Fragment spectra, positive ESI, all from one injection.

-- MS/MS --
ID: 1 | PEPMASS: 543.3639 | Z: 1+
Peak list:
- 102.0546;100 [C4H8NO2+]
- 272.1851;94 [C14H26NO4+]
- 254.1747;13 [C14H24NO3+]
- 135.1167;7 [C10H15+]
- 74.0597;5 [C3H8NO+]
- 84.0439;2
- 69.0697;2
-> The ion is C28H51N2O8+. Confidence 0.96. RT 7.7 min.

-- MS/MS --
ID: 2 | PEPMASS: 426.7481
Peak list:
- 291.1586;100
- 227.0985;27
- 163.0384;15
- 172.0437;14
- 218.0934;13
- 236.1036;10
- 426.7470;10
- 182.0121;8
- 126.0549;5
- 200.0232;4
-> Unknown. RT 7.7 min.

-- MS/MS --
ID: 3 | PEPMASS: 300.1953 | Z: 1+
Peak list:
- 282.1854;100 [C19H24NO+ (loss of H2O)]
- 300.1961;63 [C19H26NO2+ (precursor)]
- 197.0838;23
- 173.0837;22
- 210.0916;13
- 224.1077;11
- 184.0762;8 [C12H10NO+]
- 174.0884;4
- 144.0814;3
-> C19H26NO2+; most likely C19H25NO2 as [M+H]+. No structure assigned. Likely class: Quinolines and derivatives. Confidence 0.95. RT 7.8 min.
Possible structures for C19H25NO2 [M+H]+ (probability): 2-[(E)-1-hydroxynon-2-enyl]-3-methyl-1H-quinolin-4-one, CCCCCCC=CC(O)c1[nH]c2ccccc2c(=O)c1C 0.06; CCCCCC(O)C=CCc1[nH]c2ccccc2c(=O)c1C (in silico) 0.06; other 0.88

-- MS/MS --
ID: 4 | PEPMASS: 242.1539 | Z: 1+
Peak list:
- 242.1538;100 [C16H20NO+ (precursor)]
- 159.0675;57
- 172.0757;10 [C11H10NO+ (loss of C5H10)]
- 184.0753;10 [C12H10NO+ (loss of C4H10)]
- 198.0910;9 [C13H12NO+ (loss of C3H8)]
- 120.0811;3 [C8H10N+]
-> The ion is C16H20NO+. Likely class: Quinolines and derivatives. Confidence 1.00. RT 8.1 min.

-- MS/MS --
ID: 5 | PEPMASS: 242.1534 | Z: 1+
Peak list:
- 242.1533;100 [C16H20NO+ (precursor)]
- 159.0672;78
- 172.0750;14 [C11H10NO+ (loss of C5H10)]
- 184.0750;14 [C12H10NO+ (loss of C4H10)]
- 198.0907;10 [C13H12NO+ (loss of C3H8)]
- 130.0647;3 [C9H8N+]
- 120.0447;1 [C7H6NO+]
- 182.0966;1
-> [M+H]+ of C16H19NO. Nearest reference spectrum 2-(hept-2-en-1-yl)quinolin-4(1H)-one, CCCCC=CCc1cc(=O)c2ccccc2[nH]1; the fit is partial, so an isomer is as likely. Belongs to Quinolines and derivatives. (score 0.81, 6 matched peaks). RT 8.2 min.

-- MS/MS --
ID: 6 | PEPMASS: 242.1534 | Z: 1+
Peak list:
- 242.1537;100 [C16H20NO+ (precursor)]
- 159.0677;63
- 172.0754;13 [C11H10NO+ (loss of C5H10)]
- 184.0754;13 [C12H10NO+ (loss of C4H10)]
- 198.0912;10 [C13H12NO+ (loss of C3H8)]
- 160.0720;9
- 130.0650;2 [C9H8N+]
- 168.0806;1
- 182.0966;1
-> Level 3: C16H19NO | [M+H]+ | 2-(hept-2-en-1-yl)quinolin-4(1H)-one or isomer | CCCCC=CCc1cc(=O)c2ccccc2[nH]1. Class: Organoheterocyclic compounds > Quinolines and derivatives. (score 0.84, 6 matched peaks). RT 8.2 min.

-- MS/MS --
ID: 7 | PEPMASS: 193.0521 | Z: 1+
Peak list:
- 158.0836;100
- 193.0523;89 [C10H10ClN2+ (precursor)]
- 130.0650;52 [C9H8N+ (loss of CH2ClN)]
- 141.0569;6
- 166.0410;5 [C9H9ClN+ (loss of HCN)]
- 117.0574;2
-> C10H10ClN2+; most likely C10H9ClN2 as [M+H]+. No structure assigned. Confidence 0.98. RT 8.2 min.
Possible structures for C10H9ClN2 [M+H]+ (probability): 4-(2-Amino-3-chlorophenyl)pyrrole, Nc1c(Cl)cccc1-c1cc[nH]c1 0.09; Nc1cc(Cl)c(N)c2ccccc12 (in silico) 0.03; other 0.88

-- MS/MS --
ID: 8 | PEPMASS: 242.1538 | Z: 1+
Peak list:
- 242.1538;100 [C16H20NO+ (precursor)]
- 159.0676;54
- 184.0749;21 [C12H10NO+ (*C=CCc1cc(=O)c2ccccc2[nH]1)]
- 173.0823;19
- 172.0749;19 [C11H10NO+ (loss of C5H10)]
- 198.0906;17 [C13H12NO+ (loss of C3H8)]
- 160.0714;13
- 185.0813;8
- 199.0970;7
- 158.0593;7 [C10H8NO+ (*Cc1cc(=O)c2ccccc2[nH]1)]
-> Putatively 2-(hept-2-en-1-yl)quinolin-4(1H)-one (C16H19NO, [M+H]+): CCCCC=CCc1cc(=O)c2ccccc2[nH]1. Compound class: Quinolines and derivatives. RT 8.4 min.

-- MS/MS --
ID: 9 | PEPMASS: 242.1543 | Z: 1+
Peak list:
- 242.1542;100 [C16H20NO+ (precursor)]
- 159.0682;59
- 172.0751;23 [C11H10NO+ (loss of C5H10)]
- 184.0750;23 [C12H10NO+ (*C=CCc1cc(=O)c2ccccc2[nH]1)]
- 198.0908;19 [C13H12NO+ (loss of C3H8)]
- 160.0717;16
- 185.0817;9
- 158.0596;9 [C10H8NO+ (*Cc1cc(=O)c2ccccc2[nH]1)]
- 173.0816;8
- 199.0975;8
-> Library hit: 2-(hept-2-en-1-yl)quinolin-4(1H)-one; C16H19NO; [M+H]+; CCCCC=CCc1cc(=O)c2ccccc2[nH]1. RT 8.4 min.

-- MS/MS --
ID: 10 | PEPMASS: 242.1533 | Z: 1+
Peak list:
- 242.1532;100 [C16H20NO+ (precursor)]
- 159.0674;71
- 184.0752;18 [C12H10NO+ (loss of C4H10)]
- 172.0755;14 [C11H10NO+ (loss of C5H10)]
- 198.0908;11 [C13H12NO+ (loss of C3H8)]
- 130.0645;2 [C9H8N+]
- 168.0804;1
- 119.0480;1
-> C16H19NO, [M+H]+: 2-(hept-2-en-1-yl)quinolin-4(1H)-one or an isomer (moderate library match). CCCCC=CCc1cc(=O)c2ccccc2[nH]1. Belongs to Organoheterocyclic compounds > Quinolines and derivatives. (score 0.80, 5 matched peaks). RT 8.6 min.

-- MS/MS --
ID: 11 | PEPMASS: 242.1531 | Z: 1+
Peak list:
- 242.1530;100 [C16H20NO+ (precursor)]
- 159.0670;71
- 184.0748;20 [C12H10NO+ (loss of C4H10)]
- 172.0750;15 [C11H10NO+ (loss of C5H10)]
- 198.0906;10 [C13H12NO+ (loss of C3H8)]
- 130.0643;2 [C9H8N+]
- 168.0801;2
-> C16H19NO, [M+H]+: 2-(hept-2-en-1-yl)quinolin-4(1H)-one or an isomer (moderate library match). CCCCC=CCc1cc(=O)c2ccccc2[nH]1. Belongs to Organoheterocyclic compounds > Quinolines and derivatives. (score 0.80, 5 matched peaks). RT 8.7 min.

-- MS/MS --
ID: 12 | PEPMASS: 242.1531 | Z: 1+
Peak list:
- 242.1532;100 [C16H20NO+ (precursor)]
- 159.0671;62
- 184.0749;24 [C12H10NO+ (loss of C4H10)]
- 172.0750;12 [C11H10NO+ (loss of C5H10)]
- 198.0905;10 [C13H12NO+ (loss of C3H8)]
- 130.0646;2 [C9H8N+]
-> Formula C16H19NO, ion [M+H]+. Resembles 2-(hept-2-en-1-yl)quinolin-4(1H)-one (CCCCC=CCc1cc(=O)c2ccccc2[nH]1) but not peak for peak; possibly an isomer. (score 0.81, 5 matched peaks). RT 8.7 min.

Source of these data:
Organism or sample type: Burkholderia ambifaria
Acquired on: impact II
Run details: strain: HI4274; extract: ethyl acetate; medium: LB; time: 48 h
Study: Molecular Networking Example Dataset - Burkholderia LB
